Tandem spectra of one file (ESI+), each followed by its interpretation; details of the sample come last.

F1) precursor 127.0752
79.0544 6 C6H7+ (loss of CH4O2)
81.0700 20 C6H9+ (loss of CH2O2)
83.0493 100 C5H7O+ (loss of C2H4O)
85.0648 4 C5H9O+ (loss of C2H2O)
99.0804 5 C6H11O+ (loss of CO)
109.0648 9 C7H9O+ (loss of H2O)
109.1012 19
127.0752 15 C7H11O2+ precursor
Best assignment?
Composition C7H11O2+; not identified further. Estimated probability 1.00. Elutes at 3.4 min.

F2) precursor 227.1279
83.0492 64 C5H7O+ (loss of C7H12O3)
107.0855 60 C8H11+ (loss of C4H8O4)
111.0440 92 C6H7O2+ (loss of C6H12O2)
111.0803 58 C7H11O+ (loss of C5H8O3)
125.0959 95
135.1167 57 C10H15+ (loss of C2H4O4)
153.1272 81 C10H17O+ (loss of C2H2O3)
163.1117 85 C11H15O+ (loss of CH2O2 + H2O)
181.1222 78 C11H17O2+ (loss of CH2O2)
227.1269 100 C12H19O4+ precursor
Best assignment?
Composition C12H19O4+; not identified further. Estimated probability 1.00. Elutes at 3.4 min.

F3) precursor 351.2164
93.0697 6 C7H9+
99.0440 14 C5H7O2+
109.0647 8 C7H9O+
111.0804 6 C7H11O+
125.0959 6
135.0804 7
149.0961 7 C10H13O+
333.1682 7
333.2055 8 C20H29O4+ (loss of H2O)
351.2145 100 C20H31O5+ precursor
Identity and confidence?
Composition C20H31O5+; not identified further. Estimated probability 1.00. Elutes at 3.6 min.

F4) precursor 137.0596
79.0544 12 C6H7+ (loss of C2H2O2)
81.0700 34 C6H9+ (loss of C2O2)
91.0542 7 C7H7+ (loss of CH2O2)
109.0647 100 C7H9O+ (loss of CO)
137.0596 21 C8H9O2+ precursor
Best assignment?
Composition C8H9O2+; not identified further. Estimated probability 1.00. Elutes at 3.3 min.

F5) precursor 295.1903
95.0854 50 C7H11+
125.0597 52 C7H9O2+ (loss of C10H18O2)
125.0959 69
151.1115 66 C10H15O+ (loss of C7H12O3)
153.0907 55 C9H13O2+ (loss of C8H14O2)
167.1065 100 C10H15O2+ (loss of C7H12O2)
195.1013 65 C11H15O3+ (loss of C6H12O)
209.1171 63 C12H17O3+ (loss of C5H10O)
277.1800 67 C17H25O3+ (loss of H2O)
295.1889 52 C17H27O4+ precursor
Best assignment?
Composition C17H27O4+; not identified further. Estimated probability 0.99. Elutes at 3.5 min.

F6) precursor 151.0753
79.0544 6 C6H7+ (loss of C3H4O2)
95.0854 13 C7H11+ (loss of C2O2)
105.0698 29 C8H9+ (loss of CH2O2)
123.0803 100
133.0646 4 C9H9O+ (loss of H2O)
151.0752 11 C9H11O2+ precursor
Which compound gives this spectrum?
Composition C9H11O2+; not identified further. Estimated probability 1.00. Elutes at 3.5 min.

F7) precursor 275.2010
99.0440 40 C5H7O2+ (loss of C13H20)
107.0854 42 C8H11+ (loss of C10H16O2)
119.0855 44 C9H11+ (loss of C9H16O2)
123.0803 58
135.0803 55
147.1167 53 C11H15+ (loss of C7H12O2)
149.0961 47 C10H13O+ (loss of C8H14O)
189.1272 46 C13H17O+ (loss of C5H10O)
257.1898 37 C18H25O+ (loss of H2O)
275.2004 100 C18H27O2+ precursor
What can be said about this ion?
Composition C18H27O2+; not identified further. Estimated probability 1.00. Elutes at 3.4 min.

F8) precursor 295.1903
93.0699 62 C7H9+
95.0855 69 C7H11+
99.0440 54 C5H7O2+ (loss of C12H20O2)
107.0855 62 C8H11+ (loss of C9H16O4)
109.0647 54 C7H9O+ (loss of C10H18O3)
125.0596 60 C7H9O2+ (loss of C10H18O2)
135.0803 87
153.0910 100 C9H13O2+ (loss of C8H14O2)
209.1171 63 C12H17O3+ (loss of C5H10O)
277.1800 54 C17H25O3+ (loss of H2O)
Identity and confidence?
Ion C17H27O4+, likely [M+H]+ of C17H26O4; structure open. Estimated probability 0.83. Elutes at 3.4 min.

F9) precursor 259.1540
79.0544 15 C6H7+ (loss of C7H16O5)
81.0700 36 C6H9+ (loss of C7H14O5)
93.0698 39 C7H9+ (loss of C6H14O5)
95.0855 19 C7H11+ (loss of C6H12O5)
97.0648 22 C6H9O+ (loss of C7H14O4)
97.1012 26 C7H13+ (loss of C6H10O5)
121.1011 89
139.1116 100 C9H15O+ (loss of C4H8O4)
203.1276 79 C10H19O4+ (loss of C3H4O)
259.1533 75 C13H23O5+ precursor
What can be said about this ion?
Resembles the [M+H]+ spectrum of 10-Methoxy-10-oxodecanoic acid (COC(=O)CCCCCCCCC(=O)O, m/z 217.1434); the precursor differs by +C2H2O. Likely C13H22O5, observed as [M+H]+. The scaffold is a hypothesis. Elutes at 3.4 min.

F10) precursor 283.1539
99.0440 67 C5H7O2+ (loss of C10H16O3)
101.0597 45 C5H9O2+ (loss of C10H14O3)
137.0961 21 C9H13O+ (loss of C6H10O4)
165.0907 16 C10H13O2+ (loss of C5H10O3)
187.1117 14 C13H15O+ (loss of C2H8O4)
205.1223 62 C13H17O2+ (loss of C2H6O3)
223.1328 64 C13H19O3+ (loss of C2H4O2)
247.1328 61 C15H19O3+ (loss of 2 H2O)
265.1433 100 C15H21O4+ (loss of H2O)
283.1522 21 C15H23O5+ precursor
What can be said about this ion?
Composition C15H23O5+; not identified further. Estimated probability 1.00. Elutes at 3.4 min.

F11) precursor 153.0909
79.0544 14 C6H7+ (loss of C3H6O2)
81.0700 7 C6H9+ (loss of C3H4O2)
93.0698 27 C7H9+ (loss of C2H4O2)
95.0491 9 C6H7O+ (loss of C3H6O)
107.0855 23 C8H11+ (loss of CH2O2)
109.0647 10 C7H9O+ (loss of C2H4O)
111.0803 100 C7H11O+ (loss of C2H2O)
125.0959 14
135.0802 26
153.0909 79 C9H13O2+ precursor
Annotation?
Composition C9H13O2+; not identified further. Estimated probability 1.00. Elutes at 3.5 min.

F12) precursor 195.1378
81.0700 71 C6H9+ (loss of C6H10O2)
93.0699 74 C7H9+ (loss of C5H10O2)
107.0855 72 C8H11+ (loss of C4H8O2)
121.1011 56
135.0804 67
135.1167 100 C10H15+ (loss of C2H4O2)
149.0960 50 C10H13O+ (loss of C2H6O)
159.1168 59 C12H15+ (loss of 2 H2O)
177.1271 53 C12H17O+ (loss of H2O)
195.1377 74 C12H19O2+ precursor
What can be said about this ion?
Composition C12H19O2+; not identified further. Estimated probability 1.00. Elutes at 3.5 min.

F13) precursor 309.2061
93.0699 53 C7H9+
99.0440 100 C5H7O2+
107.0856 51 C8H11+
109.0647 68 C7H9O+
121.1011 69
123.0804 73
125.0959 58
139.0753 52 C8H11O2+ (loss of C10H18O2)
163.1116 50 C11H15O+ (loss of C7H14O3)
291.1953 69 C18H27O3+ (loss of H2O)
Annotation?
Composition C18H29O4+; not identified further. Estimated probability 1.00. Elutes at 3.3 min.

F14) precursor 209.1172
83.0492 38 C5H7O+ (loss of C7H10O2)
93.0698 36 C7H9+ (loss of C5H8O3)
107.0855 27 C8H11+ (loss of C4H6O3)
111.0440 67 C6H7O2+ (loss of C6H10O)
111.0804 28 C7H11O+ (loss of C5H6O2)
145.1010 51
149.0960 36 C10H13O+ (loss of C2H4O2)
163.1116 72 C11H15O+ (loss of CH2O2)
191.1065 100 C12H15O2+ (loss of H2O)
209.1171 96 C12H17O3+ precursor
What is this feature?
Level 3: related to the [M+H-H2O]+ ion of 5-(6-Methyl-6-hydroxyheptyl)furan-2(5H)-one, CC(C)(O)CCCCCC1C=CC(=O)O1, with +O -H2 (+13.9793 Da). Ion formula C12H17O3+. The scaffold is a hypothesis. Possibly an in-source product of F8. Elutes at 3.4 min.

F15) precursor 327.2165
81.0700 44 C6H9+
83.0856 46 C6H11+
93.0699 46 C7H9+
97.1012 56 C7H13+
99.0440 44 C5H7O2+
107.0857 50 C8H11+
111.0803 49 C7H11O+
123.0804 41
125.0960 100
189.1118 55 C9H17O4+ (loss of C9H14O)
What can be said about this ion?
Ion C18H31O5+, likely [M+H]+ of C18H30O5; structure open. Estimated probability 0.78. Elutes at 3.4 min.

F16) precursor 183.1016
95.0491 67 C6H7O+ (loss of C4H8O2)
95.0855 49 C7H11+ (loss of C3H4O3)
97.0648 28 C6H9O+ (loss of C4H6O2)
99.0440 45 C5H7O2+ (loss of C5H8O)
123.0803 88
125.0596 39 C7H9O2+ (loss of C3H6O)
137.0960 32 C9H13O+ (loss of CH2O2)
147.0803 47 C10H11O+ (loss of 2 H2O)
165.0909 100 C10H13O2+ (loss of H2O)
183.1016 36 C10H15O3+ precursor
What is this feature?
Composition C10H15O3+; not identified further. Estimated probability 1.00. Elutes at 3.5 min.

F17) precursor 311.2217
93.0700 68 C7H9+
99.0439 60 C5H7O2+
107.0855 100 C8H11+
109.0648 73 C7H9O+
119.0854 65 C9H11+ (loss of C9H20O4)
125.0961 75
127.1117 62 C8H15O+ (loss of C10H16O3)
167.1063 66 C10H15O2+ (loss of C8H16O2)
225.1122 63 C12H17O4+ (loss of C6H14)
293.1740 70
Identity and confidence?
Composition C18H31O4+; not identified further. Estimated probability 0.97. Elutes at 3.4 min.

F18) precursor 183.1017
81.0700 21 C6H9+ (loss of C4H6O3)
93.0699 5 C7H9+ (loss of C3H6O3)
95.0491 9 C6H7O+ (loss of C4H8O2)
99.0439 6 C5H7O2+ (loss of C5H8O)
109.0647 81 C7H9O+ (loss of C3H6O2)
123.0439 8 C7H7O2+ (loss of C3H8O)
123.0802 6
137.0596 100 C8H9O2+ (loss of C2H6O)
165.0909 5 C10H13O2+ (loss of H2O)
183.1016 9 C10H15O3+ precursor
Which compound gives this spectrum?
Composition C10H15O3+; not identified further. Estimated probability 1.00. Elutes at 3.3 min.

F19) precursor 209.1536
93.0698 19 C7H9+ (loss of C6H12O2)
99.0440 30 C5H7O2+ (loss of C8H14)
107.0855 22 C8H11+ (loss of C5H10O2)
109.0647 19 C7H9O+ (loss of C6H12O)
121.1011 19
123.0803 23
133.1011 19 C10H13+ (loss of C3H8O2)
151.1116 31 C10H15O+ (loss of C3H6O)
165.1273 100 C11H17O+ (loss of C2H4O)
209.1534 59 C13H21O2+ precursor
What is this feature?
Composition C13H21O2+; not identified further. Estimated probability 1.00. Elutes at 3.5 min.

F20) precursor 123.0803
79.0543 7 C6H7+ (loss of C2H4O)
81.0699 10 C6H9+ (loss of C2H2O)
93.0698 5 C7H9+ (loss of CH2O)
95.0490 4 C6H7O+ (loss of C2H4)
95.0854 24 C7H11+ (loss of CO)
105.0697 4 C8H9+ (loss of H2O)
123.0802 100
What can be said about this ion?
Composition C8H11O+; not identified further. Estimated probability 1.00. Elutes at 3.5 min.

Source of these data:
Source given for the study: Homo sapiens
Mass spectrometer: Q Exactive
Material: surface swab
Setting: house
Extract: ethanol
Study: Homechem LCMS data
Tags: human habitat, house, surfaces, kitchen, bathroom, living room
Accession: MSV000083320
